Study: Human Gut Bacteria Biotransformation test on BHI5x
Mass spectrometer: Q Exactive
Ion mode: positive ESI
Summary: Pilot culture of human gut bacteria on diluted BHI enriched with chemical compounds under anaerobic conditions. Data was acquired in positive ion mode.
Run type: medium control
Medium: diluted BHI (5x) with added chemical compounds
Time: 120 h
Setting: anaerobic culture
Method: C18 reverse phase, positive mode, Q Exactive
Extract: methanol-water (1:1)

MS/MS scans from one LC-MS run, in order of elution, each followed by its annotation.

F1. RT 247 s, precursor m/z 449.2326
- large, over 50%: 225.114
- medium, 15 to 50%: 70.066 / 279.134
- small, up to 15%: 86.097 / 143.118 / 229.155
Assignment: Unassigned.

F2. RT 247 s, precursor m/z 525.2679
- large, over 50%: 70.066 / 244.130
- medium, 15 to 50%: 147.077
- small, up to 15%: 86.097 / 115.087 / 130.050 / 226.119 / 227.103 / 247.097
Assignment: Ion formula C23H37N6O8+; adduct and structure open. Class: Polypeptides.
Fragment ions: 70.066 = C4H8N+; 86.097 = C5H12N+; 130.050 = C5H8NO3+; 147.077 = C5H11N2O3+; 227.103 = C10H15N2O4+; 244.130 = C10H18N3O4+; 247.097 = C14H15O4+

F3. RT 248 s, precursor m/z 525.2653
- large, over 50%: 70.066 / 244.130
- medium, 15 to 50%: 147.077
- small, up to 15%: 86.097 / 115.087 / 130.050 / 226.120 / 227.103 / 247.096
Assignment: Ion formula C23H37N6O8+; adduct and structure open. Class: Polypeptides.
Fragment ions: 70.066 = C4H8N+; 86.097 = C5H12N+; 115.087 = C5H11N2O+; 130.050 = C5H8NO3+; 147.077 = C5H11N2O3+; 226.120 = C10H16N3O3+; 244.130 = C10H18N3O4+

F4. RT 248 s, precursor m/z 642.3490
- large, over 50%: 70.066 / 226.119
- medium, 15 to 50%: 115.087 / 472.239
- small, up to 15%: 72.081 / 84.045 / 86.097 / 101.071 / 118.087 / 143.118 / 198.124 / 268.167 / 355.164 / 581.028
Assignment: Ion C28H48N7O10+, likely [M+H]+ of C28H47N7O10; structure open.
Fragment ions: 70.066 = C4H8N+; 72.081 = C4H10N+; 84.045 = C4H6NO+; 86.097 = C5H12N+; 101.071 = C4H9N2O+; 115.087 = C5H11N2O+; 118.087 = C5H12NO2+; 143.118 = C7H15N2O+; 198.124 = C9H16N3O2+; 226.119 = C10H16N3O3+; 355.164 = C17H25NO7+•

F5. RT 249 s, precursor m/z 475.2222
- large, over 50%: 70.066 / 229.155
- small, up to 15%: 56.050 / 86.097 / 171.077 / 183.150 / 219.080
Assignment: Ion formula C20H35N4O7S+; adduct and structure open.
Fragment ions: 70.066 = C4H8N+; 171.077 = C7H11N2O3+; 229.155 = C11H21N2O3+

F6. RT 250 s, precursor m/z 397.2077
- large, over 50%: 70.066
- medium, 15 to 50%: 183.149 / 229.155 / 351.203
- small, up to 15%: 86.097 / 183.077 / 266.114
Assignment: Ion C18H29N4O6+, likely [M+H]+ of C18H28N4O6; structure open. Class: Polypeptides.
Ranked candidates for C18H28N4O6 [M+H]+: 11% CCC(C)C(NC(=O)C1CCCN1C(=O)CNC(=O)C1CCC(=O)N1)C(=O)O (in silico); 3% CC(C)CC(NC(=O)C1CCCN1C(=O)CNC(=O)C1CCC(=O)N1)C(=O)O (in silico); 86% other
Fragment ions: 70.066 = C4H8N+; 183.149 = C10H19N2O+; 229.155 = C11H21N2O3+ (loss of C7H8N2O3); 266.114 = C12H16N3O4+ (loss of C6H13NO2); 351.203 = C17H27N4O4+ (loss of CH2O2)

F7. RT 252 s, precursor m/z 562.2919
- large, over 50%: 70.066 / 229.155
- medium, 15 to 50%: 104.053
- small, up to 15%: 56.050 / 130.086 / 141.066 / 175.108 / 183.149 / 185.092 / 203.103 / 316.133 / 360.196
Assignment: Ion C24H44N5O8S+, likely [M+H]+ of C24H43N5O8S; structure open.
Ranked candidates for C24H43N5O8S [M+H]+: 7% CSCCC(NC(=O)C(NC(=O)C(N)C(C)O)C(C)O)C(=O)N1CCCC1C(=O)NC(CC(C)C)C(=O)O (in silico); 5% CCC(C)C(NC(=O)C1CCCN1C(=O)C(CCSC)NC(=O)C(NC(=O)C(N)C(C)O)C(C)O)C(=O)O (in silico); 88% other
Fragment ions: 56.050 = C3H6N+; 70.066 = C4H8N+; 104.053 = C4H10NS+; 175.108 = C7H15N2O3+; 185.092 = C8H13N2O3+; 203.103 = C8H15N2O4+; 229.155 = C11H21N2O3+; 360.196 = C16H30N3O4S+

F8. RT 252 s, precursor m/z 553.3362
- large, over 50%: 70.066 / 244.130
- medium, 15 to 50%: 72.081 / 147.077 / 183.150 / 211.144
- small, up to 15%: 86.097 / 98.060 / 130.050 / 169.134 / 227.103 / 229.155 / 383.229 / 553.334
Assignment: Ion C26H45N6O7+, likely [M+H]+ of C26H44N6O7; structure open.
Ranked candidates for C26H44N6O7 [M+H]+: 52% CC(C)CC(N)C(=O)N1CCCC1C(=O)NC(C(=O)N1CCCC1C(=O)NC(CCC(N)=O)C(=O)O)C(C)C; 48% other
Fragment ions: 70.066 = C4H8N+; 72.081 = C4H10N+; 86.097 = C5H12N+; 130.050 = C5H8NO3+; 147.077 = C5H11N2O3+; 183.150 = C10H19N2O+; 211.144 = C11H19N2O2+; 227.103 = C10H15N2O4+; 229.155 = C11H21N2O3+; 244.130 = C10H18N3O4+; 383.229 = C18H31N4O5+ (loss of C8H14N2O2); 553.334 = precursor

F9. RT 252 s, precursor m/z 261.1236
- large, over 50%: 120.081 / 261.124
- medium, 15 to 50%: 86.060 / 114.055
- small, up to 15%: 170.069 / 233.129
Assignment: C14H16N2O3, [M+H]+: cyclo(Phe-4-Hyp) or an isomer (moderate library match). O=C1NC(Cc2ccccc2)C(=O)N2CC(O)CC12 The spectrum does not separate it from cyclo(-L-Phe-D-6-Hyp) (O=C1C(Cc2ccccc2)NC(=O)C2(O)CCCN12). Compound class: Organic acids and derivatives / Carboxylic acids and derivatives.
Fragment ions: 114.055 = C5H8NO2+ (loss of C9H9NO); 120.081 = C8H10N+ (loss of C6H7NO3); 233.129 = C13H17N2O2+ (loss of CO); 261.124 = precursor

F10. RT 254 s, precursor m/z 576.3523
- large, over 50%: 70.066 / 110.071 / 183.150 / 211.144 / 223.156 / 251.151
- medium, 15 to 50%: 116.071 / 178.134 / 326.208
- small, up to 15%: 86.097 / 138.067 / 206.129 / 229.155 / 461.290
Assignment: Ion C28H46N7O6+, likely [M+H]+ of C28H45N7O6; structure open. Class: Polypeptides.
Ranked candidates for C28H45N7O6 [M+H]+: 30% CC(C)CC(NC(=O)C1CCCN1C(=O)C(CC(C)C)NC(=O)C(N)Cc1cnc[nH]1)C(=O)N1CCCC1C(=O)O; 4% CC(C)CC(N)C(=O)NC(Cc1cnc[nH]1)C(=O)N1CCCC1C(=O)NC(CC(C)C)C(=O)N1CCCC1C(=O)O (in silico); 66% other
Fragment ions: 70.066 = C4H8N+; 86.097 = C5H12N+; 110.071 = C5H8N3+; 116.071 = C5H10NO2+; 138.067 = C6H8N3O+; 178.134 = C10H16N3+; 183.150 = C10H19N2O+; 206.129 = C11H16N3O+; 211.144 = C11H19N2O2+; 223.156 = C11H19N4O+; 229.155 = C11H21N2O3+; 251.151 = C12H19N4O2+

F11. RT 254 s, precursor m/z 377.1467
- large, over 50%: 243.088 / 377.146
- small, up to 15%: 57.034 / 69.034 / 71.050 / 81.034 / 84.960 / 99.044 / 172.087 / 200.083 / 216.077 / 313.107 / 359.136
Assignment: Neutral formula C17H20N4O6 ([M+H]+); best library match Riboflavin, SMILES c1(=O)nc2n(CC(O)C(O)C(O)CO)c3cc(C)c(C)cc3nc-2c(=O)[nH]1. Isomers are not excluded. Compound class: Organoheterocyclic compounds > Pteridines and derivatives.
Fragment ions: 57.034 = C3H5O+; 69.034 = C4H5O+; 71.050 = C4H7O+; 81.034 = C5H5O+; 99.044 = C5H7O2+; 172.087 = C10H10N3+; 200.083 = C11H10N3O+ (loss of C6H11NO5); 216.077 = C11H10N3O2+ (loss of C6H11NO4); 243.088 = C12H11N4O2+ from *n1c2nc(=O)[nH]c(=O)c-2nc2cc(C)c(C)cc21; 359.136 = C17H19N4O5+ (loss of H2O); 377.146 = precursor

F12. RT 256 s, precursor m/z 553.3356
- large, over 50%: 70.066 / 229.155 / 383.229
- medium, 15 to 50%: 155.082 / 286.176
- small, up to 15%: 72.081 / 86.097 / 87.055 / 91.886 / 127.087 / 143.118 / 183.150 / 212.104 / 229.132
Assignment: Ion C26H45N6O7+, likely [M+H]+ of C26H44N6O7; structure open.
Fragment ions: 70.066 = C4H8N+; 86.097 = C5H12N+; 87.055 = C3H7N2O+; 127.087 = C6H11N2O+; 143.118 = C7H15N2O+; 155.082 = C7H11N2O2+; 183.150 = C10H19N2O+; 212.104 = C9H14N3O3+; 229.155 = C11H21N2O3+; 286.176 = C13H24N3O4+; 383.229 = C18H31N4O5+ (loss of C8H14N2O2)
